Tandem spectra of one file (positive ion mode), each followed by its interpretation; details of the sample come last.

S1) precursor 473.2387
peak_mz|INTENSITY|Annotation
231.112|23|C13H15N2O2+
229.154|6|C11H21N2O3+
216.141|11|
215.138|100|C10H19N2O3+
201.121|9|
200.138|12|C9H18N3O2+
186.092|4|C12H12NO+
169.132|9|C9H17N2O+
120.081|41|C8H10N+
86.096|6|C5H12N+
Result: Ion C24H33N4O6+, likely [M+H]+ of C24H32N4O6; structure open. Eluted at 4.1 min.
Chance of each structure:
  17% CC(C)C(NC(=O)C1CCCN1C(=O)C(Cc1ccccc1)NC(=O)C1CCC(=O)N1)C(=O)O as [M+H]+ (in silico)
  3% CC(C)C(NC(=O)C1CCCN1C(=O)C(Cc1ccccc1)NC(=O)C(N)CCC(=O)O)C(=O)O as [M+H-H2O]+ (in silico)
  80% something else

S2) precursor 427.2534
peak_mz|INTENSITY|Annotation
301.187|7|C13H25N4O4+
280.124|7|
245.183|6|
233.144|7|
227.175|8|C12H23N2O2+
225.172|7|
225.121|14|
213.128|7|
212.101|6|
203.140|8|
202.105|6|
201.123|8|C9H17N2O3+
198.131|22|
197.128|100|C10H17N2O2+
181.107|7|
170.061|13|
169.134|10|C9H17N2O+
169.094|8|
166.084|8|
159.094|8|
158.134|9|
157.134|36|
154.087|9|
148.048|9|
136.075|14|C8H10NO+
132.101|44|C6H14NO2+
130.065|9|C9H8N+
129.106|7|
129.065|12|C5H9N2O2+
121.085|13|C5H13O3+
120.080|16|C8H10N+
119.071|6|
112.092|7|
110.074|11|
86.095|42|C5H12N+
84.042|10|
Result: Ion C20H35N4O6+, likely [M+H]+ of C20H34N4O6; structure open. Class: Polypeptides. Eluted at 4.0 min.

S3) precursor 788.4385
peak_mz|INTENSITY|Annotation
788.437|36|C35H62N7O13+ (precursor)
659.361|6|
658.348|13|
657.343|39|C29H49N6O11+
639.329|7|
616.356|6|C33H50N3O8+
544.259|15|C23H38N5O10+
530.312|5|C19H44N7O10+
529.302|9|
528.301|53|
510.289|15|
500.305|14|C22H46NO11+
487.312|10|
483.283|6|
416.216|18|C22H30N3O5+
415.216|65|
397.209|9|
387.221|14|
374.225|13|C15H30N6O5+•
369.208|6|
356.215|15|
338.206|4|C17H28N3O4+
314.168|5|
303.136|11|
302.134|100|C12H20N3O6+
284.127|8|C17H18NO3+
261.147|9|C16H21O3+
243.132|28|C9H17N5O3+•
229.156|7|
227.173|5|
216.144|5|
215.138|8|C10H19N2O3+
199.183|5|
173.092|13|C7H13N2O3+
120.079|4|
86.096|8|C5H12N+
Result: Ion C35H62N7O13+, likely [M+H]+ of C35H61N7O13; structure open. Class: Carboxylic acids and derivatives. Eluted at 4.2 min.

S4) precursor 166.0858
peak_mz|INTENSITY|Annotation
120.080|27|C8H10N+ phenylalanine immonium
118.064|4|C8H8N+ loss of CH4O2
104.057|11|
103.054|100|C8H7+ loss of CH5NO2
102.046|7|
91.054|23|C7H7+ benzyl/tropylium
77.039|14|C6H5+ phenyl
Result: Phenylalanine, C9H11NO2, [M+H]+, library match (level 2). SMILES NC(Cc1ccccc1)C(=O)O. Eluted at 0.5 min.

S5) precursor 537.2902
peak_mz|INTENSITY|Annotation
537.293|12|C26H41N4O8+ (precursor)
406.195|22|C20H28N3O6+
325.144|7|
308.200|8|C21H26NO+
307.126|21|
296.166|17|
295.164|100|C15H23N2O4+
293.113|13|C14H17N2O5+
286.176|11|C13H24N3O4+
279.170|11|C15H23N2O3+
277.117|10|C14H17N2O4+
265.117|9|C13H17N2O4+
263.137|29|
259.094|12|C13H13N3O3+•
251.150|7|C12H19N4O2+
245.187|7|
244.134|9|
244.095|7|
243.133|67|C11H19N2O4+
233.169|7|
231.100|7|
229.117|13|C10H17N2O4+
215.139|67|C10H19N2O3+
201.122|45|C9H17N2O3+
197.125|9|
196.097|7|C10H14NO3+
169.097|13|C8H13N2O2+
166.086|13|C9H12NO2+
159.090|12|C10H11N2+
136.076|38|C8H10NO+
132.101|20|C6H14NO2+
129.102|12|C6H13N2O+
120.081|18|C8H10N+
110.072|10|
102.055|7|C4H8NO2+
86.096|12|C5H12N+
Result: Ion C26H41N4O8+, likely [M+H]+ of C26H40N4O8; structure open. Eluted at 3.8 min.

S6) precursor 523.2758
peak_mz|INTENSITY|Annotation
479.220|12|
350.171|22|C19H26O6+•
294.113|17|
293.113|100|C14H17N2O5+
280.135|13|
279.132|50|
248.110|12|
247.108|55|C13H15N2O3+
243.134|41|C11H19N2O4+
239.104|20|C14H13N3O+•
235.112|11|C17H15O+
229.154|15|C11H21N2O3+
229.118|12|C10H17N2O4+
215.137|55|C10H19N2O3+
213.158|51|
203.103|62|C8H15N2O4+
201.122|20|C9H17N2O3+
197.129|13|C10H17N2O2+
185.164|76|C10H21N2O+
185.128|13|C9H17N2O2+
182.080|87|C9H12NO3+
175.092|12|
171.113|29|C8H15N2O2+
166.087|17|
165.057|12|C12H7N+•
157.133|32|C8H17N2O+
144.122|13|
143.117|58|C7H15N2O+
136.075|81|C8H10NO+
129.101|28|
120.080|54|C8H10N+
110.071|19|C5H8N3+
102.055|27|C4H8NO2+
86.096|35|C5H12N+
84.080|15|C5H10N+
84.046|12|
Result: Ion C25H39N4O8+, likely [M+H]+ of C25H38N4O8; structure open. Class: Polypeptides. Eluted at 3.4 min.

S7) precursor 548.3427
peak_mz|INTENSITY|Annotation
383.262|4|
355.268|15|
336.190|5|C17H26N3O4+
279.170|11|C15H23N2O3+
271.183|15|
270.180|97|C13H24N3O3+
214.162|8|
213.159|81|C11H21N2O2+
201.125|4|
186.167|12|
185.164|100|C10H21N2O+
171.111|20|
167.085|5|C13H11+
166.086|29|C9H12NO2+
159.091|7|C10H11N2+
144.122|4|
143.117|58|C7H15N2O+
129.101|4|C6H13N2O+
120.081|22|C8H10N+
86.096|25|C5H12N+
Result: Ion C28H46N5O6+, likely [M+H]+ of C28H45N5O6; structure open. Class: Polypeptides. Eluted at 4.4 min.

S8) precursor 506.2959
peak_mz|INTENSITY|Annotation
442.225|5|
341.218|10|C16H29N4O4+
330.149|6|
329.144|37|C13H21N4O6+
302.147|6|
282.180|10|C14H24N3O3+
279.168|12|C13H21N5O2+•
272.161|4|
236.178|4|
233.165|5|C14H21N2O+
230.078|14|C10H14O6+•
229.119|11|
228.132|19|
226.154|6|C11H20N3O2+
214.115|8|
209.163|9|
202.082|7|C7H12N3O4+
201.122|31|C9H17N2O3+
200.138|100|C9H18N3O2+
199.180|8|C11H23N2O+
183.113|28|C9H15N2O2+
166.087|7|C9H12NO2+
155.116|15|
141.103|7|C7H13N2O+
141.066|5|C6H9N2O2+
138.090|5|
132.103|7|
120.080|27|C8H10N+
86.096|18|C5H12N+
Result: Ion C25H40N5O6+, likely [M+H]+ of C25H39N5O6; structure open. Eluted at 4.2 min.

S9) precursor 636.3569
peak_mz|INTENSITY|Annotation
636.357|7|C31H50N5O9+ (precursor)
505.264|12|C25H37N4O7+
477.267|8|
424.205|7|
406.194|19|C17H30N2O9+•
343.202|8|
342.200|60|
296.168|9|
295.163|42|C13H21N5O3+•
293.111|22|C12H15N5O4+•
275.101|11|C12H13N5O3+•
266.121|7|
265.117|45|C13H17N2O4+
247.107|24|C13H15N2O3+
243.132|30|C9H17N5O3+•
230.113|7|C9H16N3O4+
229.115|8|
215.139|8|C10H19N2O3+
214.162|17|
213.159|100|C11H21N2O2+
186.168|7|
185.163|82|C10H21N2O+
137.078|5|
136.076|36|C8H10NO+
132.101|17|C6H14NO2+
129.102|4|C6H13N2O+
120.081|4|C8H10N+
102.054|4|C4H8NO2+
86.097|9|C5H12N+
Result: Ion C31H50N5O9+, likely [M+H]+ of C31H49N5O9; structure open. Eluted at 3.9 min.

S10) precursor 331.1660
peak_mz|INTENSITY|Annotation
166.086|17|C9H12NO2+
121.084|12|
120.080|100|C8H10N+
103.054|12|C8H7+
Result: The ion is C18H23N2O4+. Class: Carboxylic acids and derivatives. Eluted at 0.6 min.
Chance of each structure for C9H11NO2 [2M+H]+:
  30% Phenylalanine, NC(Cc1ccccc1)C(=O)O
  70% something else

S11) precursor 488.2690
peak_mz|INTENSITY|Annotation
245.077|16|C9H13N2O6+
244.092|10|C9H14N3O5+
243.134|32|C11H19N2O4+
242.149|40|C11H20N3O3+
231.114|7|
229.157|10|C16H21O+
229.118|12|C10H17N2O4+
227.100|7|
227.062|9|C4H11N4O7+
225.170|8|C11H21N4O+
225.119|7|C6H17N4O5+
217.084|17|C11H11N3O2+•
215.137|36|
202.128|11|
201.122|100|C9H17N2O3+
199.177|7|
199.072|14|
197.127|33|C8H15N5O+•
183.111|7|
181.059|8|
173.130|7|
171.113|10|C8H15N2O2+
159.090|10|
156.100|12|
155.082|10|C7H11N2O2+
143.120|7|
141.102|7|C7H13N2O+
141.065|7|C6H9N2O2+
136.077|14|
132.102|17|C6H14NO2+
129.103|16|C6H13N2O+
120.080|12|C8H10N+
110.071|10|C5H8N3+
102.055|13|C4H8NO2+
101.070|8|C4H9N2O+
86.097|26|C5H12N+
Result: The ion is C21H38N5O8+. Eluted at 3.5 min.

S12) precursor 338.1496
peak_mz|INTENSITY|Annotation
338.149|91|C16H21FN3O4+ (precursor)
296.138|59|
294.157|29|
241.098|39|C11H14FN2O3+ loss of C5H7NO
235.124|79|C13H16FN2O+
221.104|20|C12H15NO3+•
197.105|42|
196.096|29|
195.092|100|C10H12FN2O+
191.098|67|C11H12FN2+
190.085|31|C11H12NO2+
189.079|56|
181.089|26|
178.089|20|C10H11FN2+•
177.084|19|
174.059|24|
172.055|20|C11H7FN+
169.076|46|
167.099|21|
165.081|23|C9H10FN2+
164.070|19|C9H10NO2+
163.070|32|C5H11N2O4+
162.069|26|
159.090|33|
153.080|26|
151.068|27|
149.061|41|C6H10FO3+
148.055|68|C9H7FN+
136.055|31|C8H7FN+
135.045|31|C5H8FO3+
130.065|23|C9H8N+
129.104|21|
120.083|47|C5H11FNO+
116.072|21|
110.071|69|C5H8N3+
86.096|25|C5H12N+
Result: Ion C16H21FN3O4+, likely [M+H]+ of C16H20FN3O4; structure open. Class: Oxazinanes. Eluted at 3.5 min.

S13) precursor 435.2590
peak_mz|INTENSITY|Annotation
403.162|4|
398.275|4|
386.175|10|
369.154|8|
349.194|5|
340.171|5|
318.176|6|
314.193|5|
279.169|12|C15H23N2O3+
271.150|6|
270.184|8|C18H24NO+
252.169|5|
239.116|6|
226.123|11|C15H16NO+
224.178|7|
209.104|11|
183.147|5|
171.108|6|
169.135|5|
167.086|6|
166.085|40|C9H12NO2+
157.097|40|C7H13N2O2+
149.062|6|
144.122|5|
143.117|100|C7H15N2O+
140.080|5|
136.079|8|
132.103|5|
132.080|4|C9H10N+
129.101|41|
121.084|13|
120.080|72|C8H10N+
110.071|7|C5H8N3+
102.059|7|
97.073|5|
86.096|69|C5H12N+
Result: Ion C22H35N4O5+, likely [M+H]+ of C22H34N4O5; structure open. Eluted at 4.0 min.

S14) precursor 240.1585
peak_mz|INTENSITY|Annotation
149.079|16|
148.075|100|
147.067|4|
135.066|5|
133.052|46|
131.068|10|
131.049|8|C9H7O+
130.064|51|C9H8N+
129.102|7|
122.068|7|
121.064|56|C8H9O+
120.079|19|
119.050|6|
118.065|6|C8H8N+
117.056|7|
110.071|8|
106.064|6|C7H8N+
104.058|5|
103.056|15|
94.064|5|C6H8N+
93.070|12|C7H9+
91.054|21|C7H7+ benzyl/tropylium
84.081|4|
Result: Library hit: Salbutamol; C13H21NO3; [M+H]+; C(O)c1cc(C(O)CNC(C)(C)C)ccc1O. Eluted at 0.6 min.

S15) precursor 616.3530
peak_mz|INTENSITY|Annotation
485.259|8|C22H37N4O8+
467.253|4|C27H35N2O5+
374.229|11|
357.220|5|
356.217|9|C17H30N3O5+
338.211|6|C22H28NO2+
263.137|7|
261.142|5|
244.137|15|
243.134|100|C11H19N2O4+
229.154|8|C11H21N2O3+
227.174|5|
225.123|6|C11H17N2O3+
216.142|6|
215.138|86|C10H19N2O3+
201.122|10|
199.184|4|
197.128|17|C10H17N2O2+
186.123|4|C8H16N3O2+
136.074|5|C8H10NO+
132.101|5|C6H14NO2+
129.102|13|C6H13N2O+
120.080|8|C8H10N+
86.098|9|
Result: Ion C28H50N5O10+, likely [M+H]+ of C28H49N5O10; structure open. Eluted at 4.1 min.

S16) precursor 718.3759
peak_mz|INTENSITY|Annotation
718.376|7|C34H52N7O10+ (precursor)
608.362|7|
607.357|13|
457.251|8|C17H37N4O10+
456.242|38|
429.252|8|
428.249|34|
411.225|9|
393.217|8|C24H29N2O3+
371.157|5|
345.164|6|
344.162|19|
343.160|100|C14H23N4O6+
328.184|7|
298.140|7|
287.179|8|
286.176|47|
279.132|15|C12H17N5O3+•
264.140|14|
263.138|70|C14H19N2O3+
255.142|8|C10H23O7+
230.122|6|
230.074|7|
229.153|12|
229.117|30|
215.138|11|C10H19N2O3+
201.125|9|
200.139|15|C9H18N3O2+
199.107|6|C9H15N2O3+
189.123|6|C8H17N2O3+
187.143|6|C9H19N2O2+
169.097|19|C8H13N2O2+
141.101|7|
120.079|13|
110.071|6|C5H8N3+
87.055|7|C3H7N2O+
Result: Ion C34H52N7O10+, likely [M+H]+ of C34H51N7O10; structure open. Eluted at 4.1 min.

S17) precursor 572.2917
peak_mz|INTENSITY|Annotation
245.076|28|C9H13N2O6+
230.157|12|
229.154|100|C11H21N2O3+
227.065|10|C9H11N2O5+
217.082|9|C8H13N2O5+
215.139|6|C10H19N2O3+
199.070|7|C8H11N2O4+
129.102|6|C6H13N2O+
Result: The ion is C25H42N5O10+. Eluted at 3.3 min.

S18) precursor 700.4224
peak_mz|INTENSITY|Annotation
584.346|6|
583.344|21|C27H47N6O8+
471.262|11|
470.259|48|C21H36N5O7+
455.284|5|
453.233|5|C21H33N4O7+
383.227|9|
359.227|28|
357.176|9|C15H25N4O6+
355.234|9|C17H31N4O4+
343.202|9|C20H27N2O3+
342.202|64|
341.216|20|C15H33O8+
314.173|10|
257.149|5|
243.149|11|
242.148|76|C11H20N3O3+
231.170|7|C11H23N2O3+
230.120|14|
229.152|5|
229.117|100|C10H17N2O4+
227.174|5|
225.123|8|C11H17N2O3+
224.140|5|C11H18N3O2+
215.141|7|
214.154|17|C10H20N3O2+
201.122|52|C9H17N2O3+
201.087|8|
197.130|9|
159.091|5|C10H11N2+
136.074|5|
131.119|5|
120.082|7|
118.087|5|
101.072|9|
86.096|16|C5H12N+
Result: The ion is C32H58N7O10+. Class: Carboxylic acids and derivatives. Eluted at 4.5 min.

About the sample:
Organism: Homo sapiens
Mass spectrometer: maXis
Clinical group: cystic fibrosis
Method: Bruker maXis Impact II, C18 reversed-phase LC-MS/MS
Extract: ethyl acetate and methanol
Material: sputum
Title: Longitudinal CF Sputum Samples
Repository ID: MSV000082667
